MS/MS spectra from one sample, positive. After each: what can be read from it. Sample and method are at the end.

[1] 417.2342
84.045	5	C4H6NO+
84.081	4	C5H10N+
86.097	100	C5H12N+
104.053	5
116.071	7	C5H10NO2+
120.081	4	C8H10N+
129.102	8	C6H13N2O+
132.102	8	C6H14NO2+
143.118	15	C7H15N2O+
155.082	8	C7H11N2O2+
157.134	10	C8H17N2O+
159.077	7	C6H11N2O3+
171.113	8	C8H15N2O2+
183.113	7	C9H15N2O2+
185.129	7	C9H17N2O2+
187.072	10	C7H11N2O4+
187.108	6	C8H15N2O3+
187.144	17	C9H19N2O2+
189.123	9	C8H17N2O3+
197.129	3
201.124	15	C9H17N2O3+
203.139	9	C9H19N2O3+
215.139	12	C10H19N2O3+
229.118	7	C10H17N2O4+
231.171	5	C11H23N2O3+
233.149	3
247.131	4
286.141	5	C12H20N3O5+
What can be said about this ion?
Ion C18H33N4O7+, likely [M+H]+ of C18H32N4O7; structure open. RT = 3.6 min

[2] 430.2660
84.045	15	C4H6NO+
84.081	12	C5H10N+
86.097	100	C5H12N+
101.071	18	C4H9N2O+
120.081	7	C8H10N+
129.066	5	C5H9N2O2+
129.102	17	C6H13N2O+
130.050	8	C5H8NO3+
131.118	4
132.102	12	C6H14NO2+
143.118	23	C7H15N2O+
147.076	13	C5H11N2O3+
157.134	6	C8H17N2O+
171.113	15	C8H15N2O2+
183.113	10	C9H15N2O2+
185.129	4	C9H17N2O2+
186.088	4
187.144	4
197.128	8	C10H17N2O2+
200.139	12	C9H18N3O2+
203.139	6	C9H19N2O3+
221.129	9	C12H17N2O2+
228.134	21	C10H18N3O3+
242.150	22	C11H20N3O3+
243.134	11	C11H19N2O4+
260.160	11	C11H22N3O4+
299.172	10	C13H23N4O4+
395.135	4
What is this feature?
Ion C19H36N5O6+, likely [M+H]+ of C19H35N5O6; structure open. RT = 3.7 min

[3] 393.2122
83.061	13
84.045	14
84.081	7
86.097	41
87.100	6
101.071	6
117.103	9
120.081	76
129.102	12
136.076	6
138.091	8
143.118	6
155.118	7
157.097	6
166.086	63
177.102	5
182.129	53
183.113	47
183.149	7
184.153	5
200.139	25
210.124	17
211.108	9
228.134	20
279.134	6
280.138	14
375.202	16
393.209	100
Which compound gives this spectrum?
Not annotated. RT = 3.7 min

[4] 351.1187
84.045	3	C4H6NO+
84.081	4	C5H10N+
86.097	18	C5H12N+
87.100	3
120.081	13	C8H10N+
121.084	8
129.102	4	C6H13N2O+
194.081	3	C10H12NO3+
217.098	3	C12H13N2O2+
233.165	2
234.168	8
240.087	9	C11H14NO5+
241.097	16	C14H13N2O2+
243.113	3	C14H15N2O2+
244.097	4	C14H14NO3+
245.092	8	C13H13N2O3+
259.108	22	C14H15N2O3+
270.076	3	C15H12NO4+
277.118	17	C14H17N2O4+
287.102	16	C15H15N2O4+
289.118	4	C15H17N2O4+
290.102	7	C15H16NO5+
291.098	10	C14H15N2O5+
305.113	14	C15H17N2O5+
316.082	2	C16H14NO6+
323.124	11	C15H19N2O6+
333.107	5
351.118	100	C16H19N2O7+ (precursor)
Best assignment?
Composition C16H19N2O7+; not identified further. RT = 3.7 min

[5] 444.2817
84.045	9	C4H6NO+
84.081	9	C5H10N+
86.097	100	C5H12N+
101.071	8	C4H9N2O+
116.071	3
120.081	5	C8H10N+
129.102	16	C6H13N2O+
130.050	3
131.118	8	C6H15N2O+
132.102	11	C6H14NO2+
136.076	5	C8H10NO+
143.081	4	C6H11N2O2+
143.118	12	C7H15N2O+
157.134	10	C8H17N2O+
171.113	8	C8H15N2O2+
171.149	13	C9H19N2O+
185.129	10	C9H17N2O2+
185.165	4	C10H21N2O+
197.129	6	C10H17N2O2+
199.144	5	C10H19N2O2+
203.139	4	C9H19N2O3+
214.119	5	C9H16N3O3+
225.123	6	C11H17N2O3+
242.150	28	C11H20N3O3+
243.134	3
246.144	4
260.161	5	C11H22N3O4+
313.187	6	C14H25N4O4+
What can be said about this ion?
Ion C20H38N5O6+, likely [M+H]+ of C20H37N5O6; structure open. RT = 3.7 min

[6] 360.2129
84.045	18	C4H6NO+
84.081	5	C5H10N+
86.097	100	C5H12N+
87.100	3
102.055	28	C4H8NO2+
104.053	6
116.071	20	C5H10NO2+
118.087	7	C5H12NO2+
120.081	8	C8H10N+
129.102	6	C6H13N2O+
132.102	18	C6H14NO2+
143.118	4	C7H15N2O+
156.102	4
169.134	7	C9H17N2O+
172.116	7
183.113	24	C9H15N2O2+
183.149	6	C10H19N2O+
197.128	22	C10H17N2O2+
201.123	76	C9H17N2O3+
211.144	3
215.139	46	C10H19N2O3+
217.137	13
229.118	74	C10H17N2O4+
243.134	58	C11H19N2O4+
245.132	4
247.110	18
261.145	4	C11H21N2O5+
360.217	5	C16H30N3O6+ (precursor)
Annotation?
Ion C16H30N3O6+, likely [M+H]+ of C16H29N3O6; structure open. RT = 3.5 min

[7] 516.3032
84.045	10	C4H6NO+
84.081	12	C5H10N+
86.097	100	C5H12N+
102.055	8	C4H8NO2+
129.102	10	C6H13N2O+
132.084	9
143.118	37	C7H15N2O+
148.060	18	C5H10NO4+
157.134	26	C8H17N2O+
171.113	33	C8H15N2O2+
171.149	30	C9H19N2O+
185.129	35	C9H17N2O2+
185.165	18	C10H21N2O+
187.108	10	C8H15N2O3+
197.128	10	C10H17N2O2+
199.144	20	C10H19N2O2+
201.087	6	C8H13N2O4+
201.123	10	C9H17N2O3+
213.160	14	C11H21N2O2+
215.139	10	C10H19N2O3+
225.160	12	C12H21N2O2+
229.118	9	C10H17N2O4+
243.134	7	C11H19N2O4+
247.129	21	C10H19N2O5+
256.166	7	C12H22N3O3+
270.181	35	C13H24N3O3+
314.171	17	C14H24N3O5+
341.255	6	C17H33N4O3+
Best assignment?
Ion C23H42N5O8+, likely [M+H]+ of C23H41N5O8; structure open. RT = 3.6 min

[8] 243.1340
84.045	61	C4H6NO+
86.097	100	C5H12N+
119.086	2	C9H11+
123.081	2
129.066	9	C5H9N2O2+
130.086	45	C6H12NO2+
132.102	59	C6H14NO2+
141.066	6
197.129	50	C10H17N2O2+
225.127	2
243.135	12	C11H19N2O4+ (precursor)
Identity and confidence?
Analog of Pyroglutamylvaline (CC(C)C(NC(=O)C1CCC(=O)N1)C(=O)O); mass difference +14.0157, +CH2. Formula C11H18N2O4, [M+H]+. Suggests one more CH2 (methylated form or homolog). The formula is firmer than the structure. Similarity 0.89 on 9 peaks. Possibly an in-source product of scan 6. RT = 3.6 min

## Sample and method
Source given for the study: environmental samples
MS platform: Q Exactive
Preparation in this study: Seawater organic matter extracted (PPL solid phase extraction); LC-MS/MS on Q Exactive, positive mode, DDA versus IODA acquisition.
This injection: method: DDA acquisition, positive mode; material: seawater dissolved organic matter
Dataset: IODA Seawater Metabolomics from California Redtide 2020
Tags: DOM, Redtide, California, IODA, DDA, LC-MS/MS
